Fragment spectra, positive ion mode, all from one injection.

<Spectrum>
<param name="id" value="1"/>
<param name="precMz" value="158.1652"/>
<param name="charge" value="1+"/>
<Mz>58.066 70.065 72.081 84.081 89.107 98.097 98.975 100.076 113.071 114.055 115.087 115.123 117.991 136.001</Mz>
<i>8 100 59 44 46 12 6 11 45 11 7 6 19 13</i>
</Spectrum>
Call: Ion C8H20N3+, likely [M+H]+ of C8H19N3; structure open. (p = 0.91). RT 0.2 min.
Possible structures for C8H19N3 [M+H]+ (probability): NCC=CCNCCCCN (in silico), p=12%; CNCCCNCC=CCN (in silico), p=3%; something else, p=85%
Peaks: 58.066 C3H8N+; 70.065 C4H8N+ (loss of C4H12N2); 72.081 C4H10N+ (loss of C4H10N2); 84.081 C5H10N+ (loss of C3H10N2); 89.107 C4H13N2+ (loss of C4H7N); 98.097 C6H12N+ (loss of C2H8N2); 115.123 C6H15N2+ (loss of C2H5N)

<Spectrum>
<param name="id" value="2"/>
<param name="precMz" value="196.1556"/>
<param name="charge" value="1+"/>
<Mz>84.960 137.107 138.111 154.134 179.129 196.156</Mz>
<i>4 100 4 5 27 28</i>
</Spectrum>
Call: Ion C9H18N5+, likely [M+H]+ of C9H17N5; structure open. (p = 0.86). RT 0.3 min.
Peaks: 137.107 C8H13N2+ (loss of CH5N3); 154.134 C8H16N3+ (loss of CH2N2); 179.129 C9H15N4+ (loss of NH3); 196.156 C9H18N5+ precursor

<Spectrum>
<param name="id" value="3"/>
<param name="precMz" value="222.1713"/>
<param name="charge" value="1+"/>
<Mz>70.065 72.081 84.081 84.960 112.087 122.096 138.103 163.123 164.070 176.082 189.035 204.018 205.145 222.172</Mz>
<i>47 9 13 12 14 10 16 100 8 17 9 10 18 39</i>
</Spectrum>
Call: Composition C11H20N5+; not identified further. (p = 0.98). RT 0.3 min.
Peaks: 70.065 C4H8N+; 72.081 C4H10N+; 84.081 C5H10N+; 112.087 C5H10N3+; 122.096 C8H12N+; 138.103 C7H12N3+ (loss of C4H8N2); 163.123 C10H15N2+ (loss of CH5N3); 205.145 C11H17N4+ (loss of NH3); 222.172 C11H20N5+ precursor

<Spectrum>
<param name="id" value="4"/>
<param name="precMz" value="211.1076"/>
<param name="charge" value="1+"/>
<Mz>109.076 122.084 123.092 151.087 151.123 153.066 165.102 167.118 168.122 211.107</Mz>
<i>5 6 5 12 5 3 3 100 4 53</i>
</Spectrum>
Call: Composition C10H15N2O3+; not identified further. (p = 0.99). RT 0.3 min.
Peaks: 109.076 C6H9N2+; 123.092 C7H11N2+ (loss of C3H4O3); 151.087 C8H11N2O+ (loss of C2H4O2); 167.118 C9H15N2O+ (loss of CO2); 211.107 C10H15N2O3+ precursor

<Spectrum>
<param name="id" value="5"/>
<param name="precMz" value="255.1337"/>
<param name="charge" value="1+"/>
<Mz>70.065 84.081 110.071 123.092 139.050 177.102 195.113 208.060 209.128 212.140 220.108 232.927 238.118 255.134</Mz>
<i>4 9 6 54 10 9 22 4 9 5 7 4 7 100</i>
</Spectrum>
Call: Composition C12H19N2O4+; not identified further. (p = 0.94). RT 0.4 min.
Peaks: 70.065 C4H8N+; 84.081 C5H10N+; 123.092 C7H11N2+; 139.050 C6H7N2O2+; 177.102 C10H13N2O+ (loss of C2H6O3); 195.113 C10H15N2O2+ (loss of C2H4O2); 209.128 C11H17N2O2+ (loss of CH2O2); 255.134 C12H19N2O4+ precursor

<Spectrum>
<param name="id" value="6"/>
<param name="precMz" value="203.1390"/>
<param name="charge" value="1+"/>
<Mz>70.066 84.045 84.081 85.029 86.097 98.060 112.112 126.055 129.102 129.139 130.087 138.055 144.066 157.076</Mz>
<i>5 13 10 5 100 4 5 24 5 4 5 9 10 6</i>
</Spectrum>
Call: Composition C9H19N2O3+; not identified further. (p = 1.00). RT 0.4 min.
Peaks: 70.066 C4H8N+; 84.045 C4H6NO+; 84.081 C5H10N+; 85.029 C4H5O2+; 86.097 C5H12N+; 112.112 C7H14N+ (loss of C2H5NO3); 126.055 C6H8NO2+ (loss of C3H11NO); 129.102 C6H13N2O+ (loss of C3H6O2); 130.087 C6H12NO2+ (loss of C3H7NO); 144.066 C6H10NO3+ (loss of C3H9N)

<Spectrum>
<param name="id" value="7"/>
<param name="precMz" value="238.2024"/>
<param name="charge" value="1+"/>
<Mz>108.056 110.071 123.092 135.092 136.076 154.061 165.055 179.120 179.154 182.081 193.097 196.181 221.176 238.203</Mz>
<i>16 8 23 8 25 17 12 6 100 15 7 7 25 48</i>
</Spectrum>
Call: Composition C12H24N5+; not identified further. (p = 0.92). RT 0.4 min.
Peaks: 108.056 C5H6N3+; 110.071 C5H8N3+; 123.092 C7H11N2+; 135.092 C8H11N2+; 179.154 C11H19N2+ (loss of CH5N3); 196.181 C11H22N3+ (loss of CH2N2); 221.176 C12H21N4+ (loss of NH3); 238.203 C12H24N5+ precursor

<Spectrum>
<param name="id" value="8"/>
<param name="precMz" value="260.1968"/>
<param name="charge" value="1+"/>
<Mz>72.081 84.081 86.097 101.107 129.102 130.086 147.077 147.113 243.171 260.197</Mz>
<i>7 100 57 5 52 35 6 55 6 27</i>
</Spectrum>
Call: Composition C12H26N3O3+; not identified further. (p = 1.00). RT 0.4 min.
Peaks: 72.081 C4H10N+; 84.081 C5H10N+; 86.097 C5H12N+; 101.107 C5H13N2+; 129.102 C6H13N2O+; 130.086 C6H12NO2+; 147.077 C5H11N2O3+; 147.113 C6H15N2O2+; 243.171 C12H23N2O3+ (loss of NH3); 260.197 C12H26N3O3+ precursor

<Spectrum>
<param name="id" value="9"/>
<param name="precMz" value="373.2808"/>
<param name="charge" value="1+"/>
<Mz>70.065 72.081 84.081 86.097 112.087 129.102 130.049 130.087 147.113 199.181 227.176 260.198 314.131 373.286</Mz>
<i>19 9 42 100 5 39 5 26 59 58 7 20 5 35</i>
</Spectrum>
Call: isoleucylisoleucyllysine, C18H36N4O4, [M+H]+, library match (level 2). SMILES C(N)CCCC(NC(=O)C(NC(=O)C(N)C(C)CC)C(C)CC)C(=O)O No standard was run, so an isomer is possible. RT 0.4 min.
Peaks: 70.065 C4H8N+; 72.081 C4H10N+; 84.081 C5H10N+; 86.097 C5H12N+; 129.102 C6H13N2O+; 130.049 C5H8NO3+; 130.087 C6H12NO2+; 147.113 C6H15N2O2+; 199.181 C11H23N2O+; 227.176 C12H23N2O2+; 260.198 C12H26N3O3+

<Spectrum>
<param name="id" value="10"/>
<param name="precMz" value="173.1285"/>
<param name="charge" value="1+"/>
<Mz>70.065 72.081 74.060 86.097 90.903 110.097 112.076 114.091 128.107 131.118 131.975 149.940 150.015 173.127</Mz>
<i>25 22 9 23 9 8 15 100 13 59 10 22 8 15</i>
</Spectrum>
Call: Composition C8H17N2O2+; not identified further. Possibly formed in the source. (p = 1.00). RT 0.4 min.
Peaks: 70.065 C4H8N+; 72.081 C4H10N+; 74.060 C3H8NO+ (loss of C5H9NO); 86.097 C5H12N+ (loss of C3H5NO2); 110.097 C7H12N+ (loss of CH5NO2); 112.076 C6H10NO+ (loss of C2H7NO); 114.091 C6H12NO+ (loss of C2H5NO); 128.107 C7H14NO+ (loss of CH3NO); 131.118 C6H15N2O+ (loss of C2H2O); 173.127 C8H17N2O2+ precursor

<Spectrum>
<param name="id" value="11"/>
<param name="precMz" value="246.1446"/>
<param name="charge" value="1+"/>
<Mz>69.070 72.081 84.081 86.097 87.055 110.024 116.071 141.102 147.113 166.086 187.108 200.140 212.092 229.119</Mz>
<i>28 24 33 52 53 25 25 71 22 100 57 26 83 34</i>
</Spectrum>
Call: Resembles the [M+H]+ spectrum of aspartylleucine (CC(C)CC(NC(=O)C(N)CC(=O)O)C(=O)O, m/z 247.1288); the precursor differs by +HN -O. (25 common, 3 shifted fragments) Likely C10H19N3O4, observed as [M+H]+. The scaffold is a hypothesis. RT 0.5 min.
Peaks: 69.070 C5H9+; 72.081 C4H10N+; 84.081 C5H10N+; 86.097 C5H12N+; 87.055 C3H7N2O+; 110.024 C5H4NO2+; 116.071 C5H10NO2+; 141.102 C7H13N2O+; 166.086 C9H12NO2+ (loss of CH8N2O2); 187.108 C8H15N2O3+ (loss of C2H5NO); 200.140 C9H18N3O2+ (loss of CH2O2); 229.119 C10H17N2O4+ (loss of NH3)

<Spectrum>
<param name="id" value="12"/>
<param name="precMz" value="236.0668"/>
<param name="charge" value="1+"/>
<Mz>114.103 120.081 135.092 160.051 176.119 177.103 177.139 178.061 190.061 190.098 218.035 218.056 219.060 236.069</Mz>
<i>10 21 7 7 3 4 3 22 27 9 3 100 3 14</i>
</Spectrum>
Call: Ion C10H10N3O4+, likely [M+H]+ of C10H9N3O4; structure open. (p = 0.91). RT 0.5 min.
Peaks: 120.081 C8H10N+; 160.051 C8H6N3O+ (loss of C2H4O3); 178.061 C8H8N3O2+ (loss of C2H2O2); 190.061 C9H8N3O2+ (loss of CH2O2); 218.056 C10H8N3O3+ (loss of H2O); 236.069 C10H10N3O4+ precursor

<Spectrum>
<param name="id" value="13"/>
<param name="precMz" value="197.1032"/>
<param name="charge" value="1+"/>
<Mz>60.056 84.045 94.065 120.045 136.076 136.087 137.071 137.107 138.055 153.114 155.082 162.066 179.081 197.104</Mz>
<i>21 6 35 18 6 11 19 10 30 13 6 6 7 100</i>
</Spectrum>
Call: Tentative composition C8H13N4O2+. (p = 0.75). RT 0.5 min.
Peaks: 84.045 C4H6NO+; 94.065 C6H8N+; 120.045 C7H6NO+ (loss of CH7N3O); 136.087 C7H10N3+ (loss of CH3NO2); 137.071 C7H9N2O+ (loss of CH4N2O); 138.055 C7H8NO2+ (loss of CH5N3); 153.114 C7H13N4+ (loss of CO2); 155.082 C7H11N2O2+ (loss of CH2N2); 162.066 C8H8N3O+ (loss of H2O + NH3); 197.104 C8H13N4O2+ precursor

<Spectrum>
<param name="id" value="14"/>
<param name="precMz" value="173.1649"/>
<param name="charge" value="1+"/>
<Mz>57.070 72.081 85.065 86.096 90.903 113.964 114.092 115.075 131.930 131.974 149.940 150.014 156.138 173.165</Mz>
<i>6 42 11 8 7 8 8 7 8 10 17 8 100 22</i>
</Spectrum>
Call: Ion C9H21N2O+, likely [M+H]+ of C9H20N2O; structure open. (p = 0.94). RT 0.6 min.
Peaks: 57.070 C4H9+; 72.081 C4H10N+; 85.065 C5H9O+ (loss of C4H12N2); 86.096 C5H12N+ (loss of C4H9NO); 114.092 C6H12NO+ (loss of C3H9N); 156.138 C9H18NO+ (loss of NH3); 173.165 C9H21N2O+ precursor

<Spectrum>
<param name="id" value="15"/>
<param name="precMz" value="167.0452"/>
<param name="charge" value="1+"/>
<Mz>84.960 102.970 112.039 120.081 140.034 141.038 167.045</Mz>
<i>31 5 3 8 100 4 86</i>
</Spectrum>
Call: Ion C7H7N2O3+, likely [M+H]+ of C7H6N2O3; structure open. (p = 0.99). RT 0.7 min.
Possible structures for C7H6N2O3 [M+H]+ (probability): 6-carbamoylpyridine-2-carboxylic acid, NC(=O)c1cccc(C(=O)O)n1, p=12%; 2-carbamoylpyridine-4-carboxylic acid, NC(=O)c1cc(C(=O)O)ccn1, p=8%; something else, p=80%
Peaks: 140.034 C6H6NO3+ (loss of HCN); 167.045 C7H7N2O3+ precursor

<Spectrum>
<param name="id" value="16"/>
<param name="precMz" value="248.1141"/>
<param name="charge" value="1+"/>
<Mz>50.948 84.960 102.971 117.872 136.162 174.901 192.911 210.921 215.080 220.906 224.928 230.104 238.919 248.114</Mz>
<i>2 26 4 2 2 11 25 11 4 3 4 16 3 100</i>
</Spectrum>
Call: Not annotated. RT 0.7 min.

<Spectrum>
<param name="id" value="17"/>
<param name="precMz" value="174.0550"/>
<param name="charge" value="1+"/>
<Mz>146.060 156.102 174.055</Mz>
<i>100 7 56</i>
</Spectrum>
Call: Ion C10H8NO2+, likely [M+H]+ of C10H7NO2; structure open. (p = 0.98). RT 1.2 min.
Possible structures for C10H7NO2 [M+H]+ (probability): 2-quinolinecarboxylic acid, O=C(O)c1ccc2ccccc2n1, p=48%; something else, p=52%
Peaks: 146.060 C9H8NO+ (loss of CO); 174.055 C10H8NO2+ precursor

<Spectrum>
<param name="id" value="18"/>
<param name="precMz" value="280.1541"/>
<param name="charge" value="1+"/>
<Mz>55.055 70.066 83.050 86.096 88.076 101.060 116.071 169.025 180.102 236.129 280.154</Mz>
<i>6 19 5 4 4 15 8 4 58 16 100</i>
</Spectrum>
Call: Composition C15H22NO4+; not identified further. (p = 0.92). RT 2.2 min.
Peaks: 55.055 C4H7+; 70.066 C4H8N+; 83.050 C5H7O+; 86.096 C5H12N+; 88.076 C4H10NO+; 101.060 C5H9O2+; 116.071 C5H10NO2+; 180.102 C10H14NO2+; 236.129 C13H18NO3+ (loss of C2H4O); 280.154 C15H22NO4+ precursor

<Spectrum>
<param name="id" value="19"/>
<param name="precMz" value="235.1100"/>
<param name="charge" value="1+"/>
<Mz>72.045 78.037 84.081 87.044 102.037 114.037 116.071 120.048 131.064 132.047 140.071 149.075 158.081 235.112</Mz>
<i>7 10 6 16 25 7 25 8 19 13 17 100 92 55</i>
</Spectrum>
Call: Ion C9H19N2O3S+, likely [M+H]+ of C9H18N2O3S; structure open. (p = 0.93). RT 2.4 min.
Possible structures for C9H18N2O3S [M+H]+ (probability): CC(O)CC(=O)NCCC(=O)NCCS (in silico), p=13%; something else, p=87%
Peaks: 72.045 C3H6NO+; 78.037 C2H8NS+; 84.081 C5H10N+; 87.044 C4H7O2+; 102.037 C4H8NS+; 114.037 C5H8NS+; 116.071 C5H10NO2+; 120.048 C4H10NOS+; 131.064 C5H11N2S+; 132.047 C5H10NOS+; 140.071 C7H10NO2+ (loss of C2H9NOS); 149.075 C5H13N2OS+ (loss of C4H6O2); 158.081 C7H12NO3+ (loss of C2H7NS); 235.112 C9H19N2O3S+ precursor

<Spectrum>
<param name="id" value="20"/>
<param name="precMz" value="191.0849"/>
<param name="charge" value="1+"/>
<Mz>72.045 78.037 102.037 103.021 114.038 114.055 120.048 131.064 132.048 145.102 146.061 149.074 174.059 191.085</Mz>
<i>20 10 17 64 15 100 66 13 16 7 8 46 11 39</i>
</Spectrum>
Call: Ion C7H15N2O2S+, likely [M+H]+ of C7H14N2O2S; structure open. Likely class: Carboxylic acids and derivatives. (p = 0.90). RT 2.5 min.
Possible structures for C7H14N2O2S [M+H]+ (probability): S-[2-(3-aminopropanoylamino)ethyl] ethanethioate, CC(=O)SCCNC(=O)CCN, p=38%; CC(=O)NCCC(=O)SCCN (in silico), p=4%; something else, p=58%
Peaks: 72.045 C3H6NO+; 78.037 C2H8NS+; 102.037 C4H8NS+ (loss of C3H7NO2); 103.021 C4H7OS+ (loss of C3H8N2O); 114.038 C5H8NS+ (loss of C2H7NO2); 114.055 C5H8NO2+ (loss of C2H7NS); 120.048 C4H10NOS+ (loss of C3H5NO); 131.064 C5H11N2S+ (loss of C2H4O2); 132.048 C5H10NOS+ (loss of C2H5NO); 149.074 C5H13N2OS+ (loss of C2H2O); 174.059 C7H12NO2S+ (loss of NH3); 191.085 C7H15N2O2S+ precursor

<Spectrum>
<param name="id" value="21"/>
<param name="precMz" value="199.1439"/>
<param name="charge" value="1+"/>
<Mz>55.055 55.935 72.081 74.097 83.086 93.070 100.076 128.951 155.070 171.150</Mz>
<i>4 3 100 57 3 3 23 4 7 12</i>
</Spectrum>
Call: Composition C10H19N2O2+; not identified further. (p = 1.00). RT 2.6 min.
Possible structures (probability): 3,6-Diisopropylpiperazine-2,5-dione, CC(C)C1NC(=O)C(C(C)C)NC1=O as [M+H]+, p=18%; 3-propan-2-yl-6-propylpiperazine-2,5-dione, CCCC1NC(=O)C(C(C)C)NC1=O as [M+H]+, p=4%; Valylvaline, CC(C)C(N)C(=O)NC(C(=O)O)C(C)C as [M+H-H2O]+, p=4%; something else, p=74%
Peaks: 72.081 C4H10N+; 74.097 C4H12N+; 100.076 C5H10NO+ (loss of C5H9NO); 171.150 C9H19N2O+ (loss of CO)

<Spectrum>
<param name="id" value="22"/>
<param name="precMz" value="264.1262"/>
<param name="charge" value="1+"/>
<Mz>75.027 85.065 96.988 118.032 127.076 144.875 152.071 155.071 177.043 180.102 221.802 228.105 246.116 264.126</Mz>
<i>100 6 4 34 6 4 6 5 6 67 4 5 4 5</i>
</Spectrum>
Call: Ion C11H22NO4S+, likely [M+H]+ of C11H21NO4S; structure open. (p = 0.90). RT 2.6 min.
Peaks: 75.027 C3H7S+; 85.065 C5H9O+; 118.032 C4H8NOS+; 127.076 C7H11O2+; 152.071 C8H10NO2+; 155.071 C8H11O3+; 180.102 C10H14NO2+ (loss of CH8O2S); 228.105 C11H18NO2S+ (loss of 2 H2O); 246.116 C11H20NO3S+ (loss of H2O); 264.126 C11H22NO4S+ precursor

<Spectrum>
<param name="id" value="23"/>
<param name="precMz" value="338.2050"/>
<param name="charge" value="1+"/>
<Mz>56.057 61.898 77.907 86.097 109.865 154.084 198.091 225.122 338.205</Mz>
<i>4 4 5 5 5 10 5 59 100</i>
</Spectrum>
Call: Ion C15H29N3NaO4+, likely [M+Na]+ of C15H29N3O4; structure open. (p = 0.94). RT 2.6 min.
Peaks: 86.097 C5H12N+; 154.084 C6H13NNaO2+; 225.122 C9H18N2NaO3+; 338.205 C15H29N3NaO4+ precursor

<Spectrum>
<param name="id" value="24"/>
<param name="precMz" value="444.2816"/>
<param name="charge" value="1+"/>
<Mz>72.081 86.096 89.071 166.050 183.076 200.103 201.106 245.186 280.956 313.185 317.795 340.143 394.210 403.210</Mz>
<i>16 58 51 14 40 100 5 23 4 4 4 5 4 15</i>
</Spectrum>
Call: Ion C20H38N5O6+, likely [M+H]+ of C20H37N5O6; structure open. (p = 0.99). RT 2.6 min.
Possible structures for C20H37N5O6 [M+H]+ (probability): CC(C)CC(NC(=O)C(CC(C)C)NC(=O)C(CCC(N)=O)NC(=O)C(C)N)C(=O)O (in silico), p=7%; CCC(C)C(NC(=O)C(CC(C)C)NC(=O)C(CCC(N)=O)NC(=O)C(C)N)C(=O)O (in silico), p=3%; something else, p=90%
Peaks: 72.081 C4H10N+; 86.096 C5H12N+; 89.071 C3H9N2O+; 166.050 C8H8NO3+; 183.076 C8H11N2O3+; 200.103 C8H14N3O3+; 245.186 C12H25N2O3+

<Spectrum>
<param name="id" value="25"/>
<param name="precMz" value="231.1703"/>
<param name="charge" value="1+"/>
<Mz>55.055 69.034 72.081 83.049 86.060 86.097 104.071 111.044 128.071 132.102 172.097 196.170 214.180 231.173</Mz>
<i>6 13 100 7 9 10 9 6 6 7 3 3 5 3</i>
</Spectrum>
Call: Ion C11H23N2O3+, likely [M+H]+ of C11H22N2O3; structure open. (p = 0.95). RT 2.6 min.
Possible structures for C11H22N2O3 [M+H]+ (probability): Valylleucine, CC(C)CC(NC(=O)C(N)C(C)C)C(=O)O, p=8%; ValylIsoleucine, CCC(C)C(NC(=O)C(N)C(C)C)C(=O)O, p=5%; something else, p=87%
Peaks: 55.055 C4H7+; 69.034 C4H5O+; 72.081 C4H10N+; 83.049 C5H7O+; 86.060 C4H8NO+; 86.097 C5H12N+; 104.071 C4H10NO2+; 111.044 C6H7O2+; 128.071 C6H10NO2+; 132.102 C6H14NO2+ (loss of C5H9NO)

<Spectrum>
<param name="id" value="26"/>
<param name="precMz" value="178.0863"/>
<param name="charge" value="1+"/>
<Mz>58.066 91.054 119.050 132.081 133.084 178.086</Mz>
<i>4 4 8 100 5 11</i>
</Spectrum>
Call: Ion C10H12NO2+, likely [M+H]+ of C10H11NO2; structure open. (p = 0.95). RT 2.7 min.
Possible structures for C10H11NO2 [M+H]+ (probability): 1,2,3,4-Tetrahydroisoquinoline-3-carboxylic acid, O=C(O)C1Cc2ccccc2CN1, p=12%; O=C(O)C1NCCc2ccccc21, p=3%; something else, p=85%
Peaks: 58.066 C3H8N+; 91.054 C7H7+ (loss of C3H5NO2); 119.050 C8H7O+ (loss of C2H5NO); 132.081 C9H10N+ (loss of CH2O2); 178.086 C10H12NO2+ precursor

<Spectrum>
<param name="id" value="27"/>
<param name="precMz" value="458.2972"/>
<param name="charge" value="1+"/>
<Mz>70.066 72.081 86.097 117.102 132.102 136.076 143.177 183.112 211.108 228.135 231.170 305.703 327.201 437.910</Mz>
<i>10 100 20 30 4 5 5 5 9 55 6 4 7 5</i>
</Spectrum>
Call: Ion C21H40N5O6+, likely [M+H]+ of C21H39N5O6; structure open. (p = 0.98). RT 2.7 min.
Possible structures for C21H39N5O6 [M+H]+ (probability): CC(C)CC(NC(=O)C(NC(=O)C(CCC(N)=O)NC(=O)C(N)C(C)C)C(C)C)C(=O)O (in silico), p=7%; CCC(C)C(NC(=O)C(NC(=O)C(CCC(N)=O)NC(=O)C(N)C(C)C)C(C)C)C(=O)O (in silico), p=3%; something else, p=90%
Peaks: 70.066 C4H8N+; 72.081 C4H10N+; 86.097 C5H12N+; 117.102 C5H13N2O+; 132.102 C6H14NO2+; 136.076 C8H10NO+; 211.108 C10H15N2O3+; 228.135 C10H18N3O3+; 231.170 C11H23N2O3+

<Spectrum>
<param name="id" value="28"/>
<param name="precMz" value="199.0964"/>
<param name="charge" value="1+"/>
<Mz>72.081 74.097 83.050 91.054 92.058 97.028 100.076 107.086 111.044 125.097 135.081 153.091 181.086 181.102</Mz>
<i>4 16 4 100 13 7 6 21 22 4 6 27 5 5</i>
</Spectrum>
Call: Ion C10H15O4+, likely [M+H]+ of C10H14O4; structure open. (p = 0.91). RT 2.8 min.
Peaks: 91.054 C7H7+; 97.028 C5H5O2+; 107.086 C8H11+ (loss of C2H4O4); 111.044 C6H7O2+ (loss of C4H8O2); 135.081 C9H11O+ (loss of CH2O2 + H2O); 153.091 C9H13O2+ (loss of CH2O2); 181.086 C10H13O3+ (loss of H2O)

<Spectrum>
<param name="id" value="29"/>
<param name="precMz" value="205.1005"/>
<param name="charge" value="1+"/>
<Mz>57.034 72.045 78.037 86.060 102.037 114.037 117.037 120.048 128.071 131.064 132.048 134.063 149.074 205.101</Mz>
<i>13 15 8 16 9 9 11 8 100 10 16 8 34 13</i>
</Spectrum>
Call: Ion C8H17N2O2S+, likely [M+H]+ of C8H16N2O2S; structure open. (p = 0.95). RT 2.9 min.
Possible structures for C8H16N2O2S [M+H]+ (probability): CCC(=O)NCCC(=O)NCCS (in silico), p=10%; something else, p=90%
Peaks: 57.034 C3H5O+; 72.045 C3H6NO+; 78.037 C2H8NS+; 86.060 C4H8NO+; 102.037 C4H8NS+; 114.037 C5H8NS+ (loss of C3H9NO2); 117.037 C5H9OS+ (loss of C3H8N2O); 120.048 C4H10NOS+ (loss of C4H7NO); 128.071 C6H10NO2+ (loss of C2H7NS); 131.064 C5H11N2S+ (loss of C3H6O2); 132.048 C5H10NOS+ (loss of C3H7NO); 134.063 C5H12NOS+ (loss of C3H5NO); 149.074 C5H13N2OS+ (loss of C3H4O); 205.101 C8H17N2O2S+ precursor

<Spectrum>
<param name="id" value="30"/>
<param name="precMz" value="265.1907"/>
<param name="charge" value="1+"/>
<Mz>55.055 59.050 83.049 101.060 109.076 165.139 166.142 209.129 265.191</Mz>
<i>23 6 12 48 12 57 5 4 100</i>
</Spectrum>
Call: Tentative composition C15H25N2O2+. (p = 0.63). RT 3.0 min.
Peaks: 55.055 C4H7+; 59.050 C3H7O+; 83.049 C5H7O+; 101.060 C5H9O2+; 109.076 C6H9N2+; 165.139 C10H17N2+; 209.129 C11H17N2O2+ (loss of C4H8); 265.191 C15H25N2O2+ precursor

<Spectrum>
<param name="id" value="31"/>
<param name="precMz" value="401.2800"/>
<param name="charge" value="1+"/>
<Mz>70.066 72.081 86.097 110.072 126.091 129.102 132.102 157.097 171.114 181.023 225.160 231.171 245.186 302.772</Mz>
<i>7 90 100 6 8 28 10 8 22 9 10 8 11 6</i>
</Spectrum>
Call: Ion C24H37N2O3+; neutral C24H36N2O3, RDBE 8; structure open. RT 3.0 min.
Peaks: 70.066 C4H8N+; 72.081 C4H10N+; 86.097 C5H12N+; 126.091 C7H12NO+; 129.102 C6H13N2O+; 132.102 C6H14NO2+; 157.097 C7H13N2O2+; 171.114 C8H15N2O2+; 225.160 C12H21N2O2+; 231.171 C11H23N2O3+; 245.186 C12H25N2O3+

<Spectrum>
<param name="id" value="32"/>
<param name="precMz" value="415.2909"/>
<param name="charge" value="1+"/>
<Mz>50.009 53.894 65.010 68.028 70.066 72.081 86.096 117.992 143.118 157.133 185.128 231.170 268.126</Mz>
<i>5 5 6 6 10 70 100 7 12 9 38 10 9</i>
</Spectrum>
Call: Ion C20H39N4O5+, likely [M+H]+ of C20H38N4O5; structure open. Likely class: Polypeptides. (p = 0.96). RT 3.0 min.
Possible structures for C20H38N4O5 [M+H]+ (probability): CCC(C)C(NC(=O)C(NC(=O)C(NC(=O)C(C)N)C(C)CC)C(C)C)C(=O)O (in silico), p=7%; CCC(C)C(NC(=O)C(C)N)C(=O)NC(C(=O)NC(CC(C)C)C(=O)O)C(C)C (in silico), p=3%; something else, p=90%
Peaks: 70.066 C4H8N+; 72.081 C4H10N+; 86.096 C5H12N+; 143.118 C7H15N2O+; 157.133 C8H17N2O+; 185.128 C9H17N2O2+; 231.170 C11H23N2O3+

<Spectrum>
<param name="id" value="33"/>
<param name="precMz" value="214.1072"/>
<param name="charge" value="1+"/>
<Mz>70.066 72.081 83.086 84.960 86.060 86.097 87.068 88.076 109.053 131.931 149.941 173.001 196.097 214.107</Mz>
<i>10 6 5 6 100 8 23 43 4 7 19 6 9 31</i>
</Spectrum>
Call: Composition C10H16NO4+; not identified further. (p = 0.93). RT 3.0 min.
Peaks: 70.066 C4H8N+; 72.081 C4H10N+; 83.086 C6H11+; 86.060 C4H8NO+; 86.097 C5H12N+; 88.076 C4H10NO+; 196.097 C10H14NO3+ (loss of H2O); 214.107 C10H16NO4+ precursor

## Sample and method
Species: Rattus norvegicus
Instrument: Q Exactive
Study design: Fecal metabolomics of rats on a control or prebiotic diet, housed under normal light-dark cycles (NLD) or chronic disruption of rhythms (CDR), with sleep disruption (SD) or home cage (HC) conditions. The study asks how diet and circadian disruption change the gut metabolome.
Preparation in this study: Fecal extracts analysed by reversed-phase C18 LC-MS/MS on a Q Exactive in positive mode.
Sample metadata: setting: chronic disruption of rhythms; treatment: control diet; material: feces
Title: ONR Primary - Rat - fecal
